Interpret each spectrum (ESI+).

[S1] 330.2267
strong (>30%): 116.1067 [C6H14NO+] 330.2267 [C17H32NO5+ (precursor)]
medium (5-30%): 76.0756 [C3H10NO+] 81.0697 [C6H9+] 123.1165 [C9H15+] 129.0544 [C6H9O3+]
weak (<5%): 84.0806 85.0647 111.0438 115.0387 [C5H7O3+] 117.1101 135.1165 142.1224 [C8H16NO+] 163.1114
ID: Likely formula C17H31NO5 ([M+H]+, ion C17H32NO5+). Class: Fatty Acyls. It comes off at 2.7 min.
Structure candidates for C17H31NO5 [M+H]+, most likely first: COCCN1C(C)(C)CC(OC(=O)CCCC(=O)O)CC1(C)C (in silico), p=0.09 | COCCN1C(C)(C)CC(OC(=O)CCC(=O)OC)CC1(C)C (in silico), p=0.06 | not listed, p=0.85

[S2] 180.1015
strong (>30%): 80.0493 [C5H6N+] 180.1015 [C10H14NO2+ (precursor)]
medium (5-30%): 55.0544 [C4H7+] 101.0595 [C5H9O2+ (C5H5N lost)] 120.0442 [C7H6NO+ (C3H8O lost)] 121.1009 [C9H13+ (CHNO2 lost)] 150.0910 [C9H12NO+ (CH2O lost)]
weak (<5%): 56.9650 57.0701 [C4H9+] 79.0541 [C6H7+] 83.0490 [C5H7O+ (C5H7NO lost)] 93.0697 [C7H9+ (C3H5NO2 lost)] 94.0650 [C6H8N+ (C4H6O2 lost)] 120.0806 [C8H10N+ (C2H4O2 lost)] 134.0962 [C9H12N+ (CH2O2 lost)] 138.0546 [C7H8NO2+ (C3H6 lost)] 149.0958 162.0907 [C10H12NO+ (H2O lost)]
ID: Composition C10H14NO2+; not identified further. It comes off at 2.7 min.

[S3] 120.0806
strong (>30%): 120.0805 [C8H10N+ (precursor)]
medium (5-30%): 92.0493 [C6H6N+ (C2H4 lost)] 93.0697 [C7H9+ (HCN lost)] 103.0540 [C8H7+ (NH3 lost)]
weak (<5%): 65.0386 [C5H5+ (C3H5N lost)] 79.0541 [C6H7+ (C2H3N lost)] 91.0541 [C7H7+ (CH3N lost)] 95.0489 104.0574 110.0601
ID: Composition C8H10N+; not identified further. It comes off at 2.8 min.

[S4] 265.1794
strong (>30%): 101.0596 [C5H9O2+]
medium (5-30%): 57.0337 [C3H5O+] 81.0697 [C6H9+] 83.0490 [C5H7O+] 95.0490 [C6H7O+] 99.0439 [C5H7O2+] 105.0697 [C8H9+] 107.0853 [C8H11+] 145.1010 [C11H13+] 147.1165 [C11H15+] 149.1321 [C11H17+] 153.0907 [C9H13O2+] 265.1797 [C16H25O3+ (precursor)]
weak (<5%): 59.0493 [C3H7O+] 173.1321 [C13H17+ (C3H8O3 lost)] 185.1321 [C14H17+ (C2H8O3 lost)] 211.1478 [C16H19+ (3 H2O lost)] 247.1685 [C16H23O2+ (H2O lost)]
ID: Composition C16H25O3+; not identified further. It comes off at 2.9 min.

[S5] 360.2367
strong (>30%): 146.1173 [C7H16NO2+] 319.1508 360.2372 [C18H34NO6+ (precursor)]
medium (5-30%): 102.0912 [C5H12NO+] 106.0860 [C4H12NO2+] 123.1167 [C9H15+] 159.0652 [C7H11O4+] 220.1176 [C9H18NO5+] 260.1491 [C12H22NO5+]
weak (<5%): 62.0603 81.0699 [C6H9+] 84.0804 [C5H10N+] 95.0854 115.0388 [C5H7O3+] 147.1205 297.0282 320.1540 343.1536
ID: Likely formula C18H33NO6 ([M+H]+, ion C18H34NO6+). Class: Fatty Acyls. It comes off at 2.6 min.
Structure candidates for C18H33NO6 [M+H]+, most likely first: COC(=O)CCC(=O)OCCOCCN1C(C)(C)CC(O)CC1(C)C (in silico), p=0.13 | COC(=O)CCC(=O)OC1CC(C)(C)N(OCC(C)(C)O)C(C)(C)C1, p=0.07 | not listed, p=0.80

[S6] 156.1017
strong (>30%): 128.1067 [C7H14NO+ (CO lost)] 156.1015 [C8H14NO2+ (precursor)]
medium (5-30%): 58.0653 67.0542 [C5H7+ (C3H7NO2 lost)] 69.0698 [C5H9+ (C3H5NO2 lost)] 83.0853 [C6H11+ (C2H3NO2 lost)] 86.0962 [C5H12N+ (C3H2O2 lost)] 97.0282 97.0646 [C6H9O+ (C2H5NO lost)] 111.0802 [C7H11O+ (CH3NO lost)] 139.0751 [C8H11O2+ (NH3 lost)]
weak (<5%): 55.0544 [C4H7+] 56.9650 81.0697 83.0126 85.1010 [C6H13+ (C2HNO2 lost)] 129.1102 137.0231
ID: Tentative: Bemegride (C8H13NO2, [M+H]+), CCC1(C)CC(=O)NC(=O)C1, or a close isomer. Class: Piperidines. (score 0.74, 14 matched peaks). It comes off at 2.6 min.

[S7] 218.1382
strong (>30%): 86.0963 [C5H12N+] 132.1017 [C6H14NO2+ (C4H6O2 lost)] 172.1329 [C9H18NO2+ (CH2O2 lost)]
medium (5-30%): 87.0439 [C4H7O2+] 121.1009 [C9H13+ (CH7NO4 lost)] 145.0755 172.0753 176.9716 194.9823 201.0694 218.1406 [C10H20NO4+ (precursor)]
weak (<5%): 128.9504 130.0859 [C6H12NO2+ (C4H8O2 lost)] 154.1225 [C9H16NO+ (CH2O2 + H2O lost)] 173.0705 191.0699 200.1272 [C10H18NO3+ (H2O lost)] 201.1053
ID: Composition C10H20NO4+; not identified further. Class: Carboxylic acids and derivatives. It comes off at 2.8 min.

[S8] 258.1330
strong (>30%): 195.0649 [C10H11O4+ (C2H9NO lost)] 213.0753 [C10H13O5+ (C2H7N lost)]
medium (5-30%): 116.1068 123.1166 [C9H15+] 135.0438 [C8H7O2+] 163.0725 165.0899 [C10H13O2+ (C2H7NO3 lost)] 207.1012 214.0788
weak (<5%): 81.0697 102.0912 123.0437 151.0726 153.0543 [C8H9O3+] 167.0701 [C9H11O3+ (C3H9NO2 lost)] 189.0907 196.0683 231.0649
ID: Likely formula C12H16O5 ([M+NH4]+, ion C12H20NO5+). It comes off at 2.8 min.

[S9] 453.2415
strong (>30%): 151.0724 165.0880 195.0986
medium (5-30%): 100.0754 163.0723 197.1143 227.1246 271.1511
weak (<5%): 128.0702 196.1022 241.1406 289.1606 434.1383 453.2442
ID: No annotation. It comes off at 2.8 min.

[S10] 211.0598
strong (>30%): 165.0543 [C9H9O3+ (CH2O2 lost)]
medium (5-30%): 121.0646 151.0387 [C8H7O3+ (C2H4O2 lost)] 211.0597 [C10H11O5+ (precursor)]
weak (<5%): 57.0701 70.0651 110.0599 111.0439 123.0438 [C7H7O2+ (C3H4O3 lost)] 133.0282 137.0602 [C8H9O2+ (C2H2O3 lost)] 140.0340 149.0594 152.0466 166.0576 167.0699 183.0649 193.0493
ID: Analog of methyl 4,6-dihydroxy-2,3-dimethylbenzoate (COC(=O)c1c(O)cc(O)c(C)c1C); mass difference +13.9793, +O -H2. So [M+H]+ of C10H10O5. The scaffold is a hypothesis. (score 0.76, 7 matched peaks). It comes off at 2.7 min.

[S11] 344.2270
strong (>30%): 89.0595 [C4H9O2+ (piece *CCOCCO)] 133.0857 [C6H13O3+ (piece *CCOCCOCCO)] 327.2004 [C14H31O8+ (NH3 lost)]
medium (5-30%): 177.1118 [C8H17O4+ (piece *CCOCCOCCOCCO)]
weak (<5%): 87.0437 [C4H7O2+] 90.0630 107.0700 123.0442 135.0437 198.1119 221.1375 239.1477 259.0070 297.1799 298.1824 303.0823 328.2033
ID: C14H30O8, seen as [M+NH4]+; assigned to heptaethylene glycol, OCCOCCOCCOCCOCCOCCOCCO. Class: Organooxygen compounds. It comes off at 2.4 min.
Structure candidates for C14H30O8 [M+NH4]+, most likely first: heptaethylene glycol, OCCOCCOCCOCCOCCOCCOCCO, p=0.96 | not listed, p=0.04

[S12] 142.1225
strong (>30%): 60.0445 [C2H6NO+ (C6H10 lost)] 83.0854 [C6H11+ (C2H5NO lost)] 142.1224 [C8H16NO+ (precursor)]
medium (5-30%): 55.0545 [C4H7+ (C4H9NO lost)] 97.0646 [C6H9O+ (C2H7N lost)] 100.0391 113.9634 120.0234 125.0231
weak (<5%): 72.9371 79.0542 81.0698 84.0808 97.0283 97.1011 115.0389 125.0594 131.9742
ID: Likely formula C8H15NO ([M+H]+, ion C8H16NO+). It comes off at 2.9 min.
Structure candidates for C8H15NO [M+H]+, most likely first: N-Cyclohexylacetamide, CC(=O)NC1CCCCC1, p=0.47 | not listed, p=0.53

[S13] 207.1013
strong (>30%): 133.0646 [C9H9O+ (C3H6O2 lost)] 135.0438 [C8H7O2+ (C4H8O lost)]
medium (5-30%): 84.9595 136.0473 143.9966 145.0646 [C10H9O+ (C2H6O2 lost)] 147.0801 [C10H11O+ (C2H4O2 lost)] 161.0957 [C11H13O+ (CH2O2 lost)] 171.0801 [C12H11O+ (2 H2O lost)] 189.0906 [C12H13O2+ (H2O lost)] 207.1012 [C12H15O3+ (precursor)]
weak (<5%): 102.9701 105.0697 107.0489 [C7H7O+] 113.9634 131.0490 143.0853 [C11H11+ (CH2O2 + H2O lost)] 160.0750
ID: Composition C12H15O3+; not identified further. It comes off at 2.4 min.

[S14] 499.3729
strong (>30%): 102.0912 [C5H12NO+] 116.1068 [C6H14NO+] 499.3730 [C27H51N2O6+ (precursor)]
medium (5-30%): 84.0806 [C5H10N+] 123.1165 [C9H15+] 142.1223 [C8H16NO+] 184.1694 [C11H22NO+] 302.1952 [C15H28NO5+]
weak (<5%): 76.0756 81.0699 117.1102 128.1067 [C7H14NO+] 198.1845 316.2111
ID: Likely formula C27H50N2O6 ([M+H]+, ion C27H51N2O6+). It comes off at 2.5 min.

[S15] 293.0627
strong (>30%): 94.0650 165.0543 [C9H9O3+] 189.0519 [C9H10NaO3+] 211.0596 [C10H11O5+ (C2H3NaO2 lost)] 233.0416 [C10H10NaO5+ (C2H4O2 lost)] 257.0803
medium (5-30%): 125.9684 129.0544 [C6H9O3+] 153.9632 171.9736 181.9580 229.0856 252.0603 269.0328 275.0160 275.0908 287.0429 293.0619 [C12H14NaO7+ (precursor)]
ID: Likely formula C12H14O7 ([M+Na]+, ion C12H14NaO7+). It comes off at 2.9 min.

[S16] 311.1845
strong (>30%): 105.0697 [C8H9+] 129.0544 [C6H9O3+] 145.1009 [C11H13+] 163.1114 [C11H15O+] 191.1063 [C12H15O2+] 311.1835 [C17H27O5+ (precursor)]
medium (5-30%): 85.0646 [C5H9O+] 111.0439 [C6H7O2+] 135.1166 [C10H15+] 147.1167 [C11H15+] 173.0958 176.0590 192.1098 209.1156 209.1293 242.0695 249.1066 260.0801
ID: Composition C17H27O5+; not identified further. It comes off at 2.9 min.

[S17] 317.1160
strong (>30%): 86.0962 [C5H12N+] 116.1068 [C6H14NO+] 156.1016 [C8H14NO2+] 188.0737 [C8H14NO2S+] 211.0598 [C10H11O5+] 229.1000 [C10H17N2O2S+ (C3H4O3 lost)] 272.0801 275.1052 [C11H19N2O4S+ (C2H2O lost)]
medium (5-30%): 86.0598 [C4H8NO+] 88.0391 [C3H6NO2+] 102.0912 [C5H12NO+] 123.1166 [C9H15+] 157.1330 [C8H17N2O+] 165.0543 [C9H9O3+] 186.0582 [C8H12NO2S+] 207.0648 [C11H11O4+] 271.1095 [C12H19N2O3S+ (CH2O2 lost)] 317.1151 [C13H21N2O5S+ (precursor)]
ID: Likely formula C13H20N2O5S ([M+H]+, ion C13H21N2O5S+). Class: Carboxylic acids and derivatives. It comes off at 2.9 min.

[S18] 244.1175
strong (>30%): 86.0963 151.0724 165.0544 [C9H9O3+ (C2H9NO2 lost)]
medium (5-30%): 84.0442 102.0912 123.1164 [C9H15+] 132.1017 133.0646 [C9H9O+] 153.0545 [C8H9O3+ (C3H9NO2 lost)] 163.0724 166.0578 181.0495 [C9H9O4+ (C2H9NO lost)] 181.0834 197.1282 211.0590 225.0753 226.0794 227.0910 [C11H15O5+ (NH3 lost)]
ID: Composition C11H18NO5+; not identified further. It comes off at 2.4 min.

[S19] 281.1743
strong (>30%): 69.0334 [C4H5O+] 69.0698 [C5H9+] 81.0697 [C6H9+] 83.0853 [C6H11+] 95.0490 [C6H7O+] 95.0854 [C7H11+] 97.1010 [C7H13+] 99.0439 [C5H7O2+] 111.0438 [C6H7O2+] 117.0544 [C5H9O3+] 135.0803 [C9H11O+] 135.1165 [C10H15+] 147.1165 [C11H15+] 169.0856 [C9H13O3+] 215.1426 [C15H19O+ (CH6O3 lost)] 245.2258 258.0912 281.1741 [C16H25O4+ (precursor)]
ID: Composition C16H25O4+; not identified further. It comes off at 2.5 min.

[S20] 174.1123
strong (>30%): 86.0963 [C5H12N+ (C3H4O3 lost)] 128.1068 [C7H14NO+ (CH2O2 lost)]
medium (5-30%): 67.0543 109.1010 125.0231 132.1017 [C6H14NO2+ (C2H2O lost)] 146.0598
weak (<5%): 57.0701 69.0699 87.0995 95.0855 98.9751 110.1043 116.9857 119.0852 129.1103 133.0645 134.9963
ID: [M+H]+ of C8H15NO3. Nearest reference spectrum N-acetyl-l-leucine, CC(=O)NC(CC(C)C)C(=O)O; the fit is partial, so an isomer is as likely. Alternative with the same formula: N-Acetyl-D-allo-isoleucine (CCC(C)C(N=C(C)O)C(=O)O). Compound class: Organic acids and derivatives > Carboxylic acids and derivatives. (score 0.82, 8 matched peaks). It comes off at 2.4 min.

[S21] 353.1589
strong (>30%): 153.0179 [C7H5O4+] 317.1375 [C18H21O5+ (2 H2O lost)] 335.1480 [C18H23O6+ (H2O lost)] 353.1587 [C18H25O7+ (precursor)]
medium (5-30%): 81.0698 [C6H9+] 125.0229 [C6H5O3+] 135.1167 [C10H15+] 139.0388 [C7H7O3+] 155.0335 [C7H7O4+] 171.0286 [C7H7O5+] 195.0649 [C10H11O4+] 237.0747 [C12H13O5+] 249.1072 271.1331 [C17H19O3+ (CH6O4 lost)] 289.1436 [C17H21O4+ (CH2O2 + H2O lost)] 299.1263 [C18H19O4+ (3 H2O lost)] 318.1415 336.1516
ID: Likely formula C18H24O7 ([M+H]+, ion C18H25O7+). It comes off at 2.6 min.

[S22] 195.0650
strong (>30%): 79.0541 [C6H7+] 107.0489 [C7H7O+ (C3H4O3 lost)] 125.0595 [C7H9O2+ (C3H2O2 lost)] 135.0438 [C8H7O2+ (C2H4O2 lost)] 153.0543 [C8H9O3+ (C2H2O lost)] 163.0386 [C9H7O3+ (CH4O lost)] 167.0699 [C9H11O3+ (CO lost)] 195.0649 [C10H11O4+ (precursor)]
medium (5-30%): 97.0646 [C6H9O+ (C4H2O3 lost)] 109.0646 [C7H9O+ (C3H2O3 lost)] 111.0802 [C7H11O+ (C3O3 lost)] 113.9635 121.0281 [C7H5O2+ (C3H6O2 lost)] 125.0232 [C6H5O3+ (C4H6O lost)] 139.0751 [C8H11O2+ (C2O2 lost)] 165.0543 [C9H9O3+ (CH2O lost)] 165.0879 178.0858
ID: Composition C10H11O4+; not identified further. It comes off at 2.8 min.

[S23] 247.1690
strong (>30%): 95.0490 [C6H7O+] 99.0439 [C5H7O2+] 135.0802 [C9H11O+] 147.1165 [C11H15+] 149.1322 [C11H17+ (C5H6O2 lost)] 247.1686 [C16H23O2+ (precursor)]
medium (5-30%): 67.0542 [C5H7+] 79.0541 [C6H7+] 81.0334 [C5H5O+] 81.0697 [C6H9+] 83.0490 [C5H7O+] 105.0697 [C8H9+] 107.0853 [C8H11+] 109.0646 [C7H9O+] 119.0853 [C9H11+] 123.1166 [C9H15+] 133.1009 [C10H13+] 229.1582 [C16H21O+ (H2O lost)]
ID: Composition C16H23O2+; not identified further. It comes off at 2.9 min.

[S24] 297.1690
strong (>30%): 73.0283 [C3H5O2+] 115.0388 [C5H7O3+] 297.1687 [C16H25O5+ (precursor)]
medium (5-30%): 71.0854 [C5H11+] 81.0697 [C6H9+] 95.0853 [C7H11+] 97.0283 [C5H5O2+] 99.0803 [C6H11O+] 135.1164 [C10H15+] 145.1010 [C11H13+] 147.1165 [C11H15+] 173.0542 205.0808 216.1226 232.9275 237.1066 256.2628 279.2310
ID: Composition C16H25O5+; not identified further. It comes off at 2.6 min.

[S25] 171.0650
strong (>30%): 89.0708 125.0595 [C7H9O2+ (CH2O2 lost)] 148.9767 171.0648 [C8H11O4+ (precursor)]
medium (5-30%): 72.0443 83.0854 [C6H11+ (C2O4 lost)] 97.0646 [C6H9O+ (C2H2O3 lost)] 111.0439 [C6H7O2+ (C2H4O2 lost)] 111.0802 112.0518 125.0957 125.9607 130.0077 130.9662 143.0853 148.0182 153.0543 [C8H9O3+ (H2O lost)] 153.0906
ID: Likely formula C8H10O4 ([M+H]+, ion C8H11O4+). It comes off at 2.4 min.
Structure candidates for C8H10O4 [M+H]+, most likely first: Penicillic acid, C=C(C)C(=O)C(=CC(=O)O)OC, p=0.15 | 5-hydroxy-4-methoxy-5-prop-1-en-2-ylfuran-2-one, C=C(C)C1(O)OC(=O)C=C1OC, p=0.06 | not listed, p=0.79

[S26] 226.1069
strong (>30%): 108.0442 [C6H6NO+] 180.1015 [C10H14NO2+ (CH2O2 lost)] 208.0964 [C11H14NO3+ (H2O lost)]
medium (5-30%): 55.0544 [C4H7+] 80.0493 [C5H6N+] 83.0490 [C5H7O+] 101.0596 [C5H9O2+] 120.0805 [C8H10N+] 122.0599 [C7H8NO+] 148.0752 [C9H10NO+ (C2H6O3 lost)] 150.0911 [C9H12NO+ (C2H4O3 lost)] 162.0909 [C10H12NO+ (CH2O2 + H2O lost)] 165.0886 181.1051 184.0963 [C9H14NO3+ (C2H2O lost)] 226.1069 [C11H16NO4+ (precursor)]
weak (<5%): 151.0725 166.0492 [C8H8NO3+ (C3H8O lost)]
ID: Likely formula C11H15NO4 ([M+H]+, ion C11H16NO4+). It comes off at 2.8 min.
Structure candidates for C11H15NO4 [M+H]+, most likely first: 5-[2-formyl-5-(hydroxymethyl)pyrrol-1-yl]pentanoic acid, O=Cc1ccc(CO)n1CCCCC(=O)O (in silico), p=0.11 | not listed, p=0.89

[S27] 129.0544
strong (>30%): 111.0439 [C6H7O2+ (H2O lost)] 129.0544 [C6H9O3+ (precursor)]
medium (5-30%): 69.0698 83.0490 [C5H7O+ (CH2O2 lost)] 83.0853 84.0443 97.0075
weak (<5%): 55.0181 [C3H3O+ (C3H6O2 lost)] 55.0545 [C4H7+ (C2H2O3 lost)] 59.0492 [C3H7O+ (C3H2O2 lost)] 69.0334 [C4H5O+ (C2H4O2 lost)] 73.0647 [C4H9O+ (C2O2 lost)] 82.0650 84.0804 86.0963 97.0284 [C5H5O2+ (CH4O lost)] 112.0471 120.0234
ID: Level 4: C6H9O3+. It comes off at 2.6 min.

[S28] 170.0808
strong (>30%): 125.0595 [C7H9O2+ (CH3NO lost)] 153.0543 [C8H9O3+ (NH3 lost)] 170.0800 [C8H12NO3+ (precursor)]
medium (5-30%): 69.0699 [C5H9+] 72.0443 [C3H6NO+ (C5H6O2 lost)] 83.0853 [C6H11+ (C2HNO3 lost)] 86.0963 [C5H12N+ (C3O3 lost)] 89.0707 97.0647 [C6H9O+ (C2H3NO2 lost)] 102.0548 [C4H8NO2+ (C4H4O lost)] 107.0852 111.0439 [C6H7O2+ (C2H5NO lost)] 125.0957 128.9505 143.0700 [C7H11O3+ (HCN lost)] 146.9611 148.0182 152.0701 [C8H10NO2+ (H2O lost)]
ID: Composition C8H12NO3+; not identified further. It comes off at 2.8 min.

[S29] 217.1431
strong (>30%): 81.0698 [C6H9+] 121.1010 [C9H13+ (C2H8O4 lost)] 167.1064 [C10H15O2+ (CH6O2 lost)] 176.9716 185.1170 [C10H17O3+ (CH4O lost)]
medium (5-30%): 67.0543 [C5H7+] 79.0541 [C6H7+] 93.0698 [C7H9+] 95.0854 [C7H11+] 123.1167 [C9H15+ (C2H6O4 lost)] 125.0596 128.9504 139.1117 [C9H15O+ (C2H6O3 lost)] 149.0957 [C10H13O+ (CH8O3 lost)] 158.0598 165.0540 194.9823 211.0600
ID: Likely formula C11H20O4 ([M+H]+, ion C11H21O4+). It comes off at 2.7 min.

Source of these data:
Organism or sample type: Alternaria
Acquired on: Q Exactive
Sample: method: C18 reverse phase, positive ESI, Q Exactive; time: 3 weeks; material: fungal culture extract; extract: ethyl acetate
Project: Chemical and Genetic Fungal Diversity
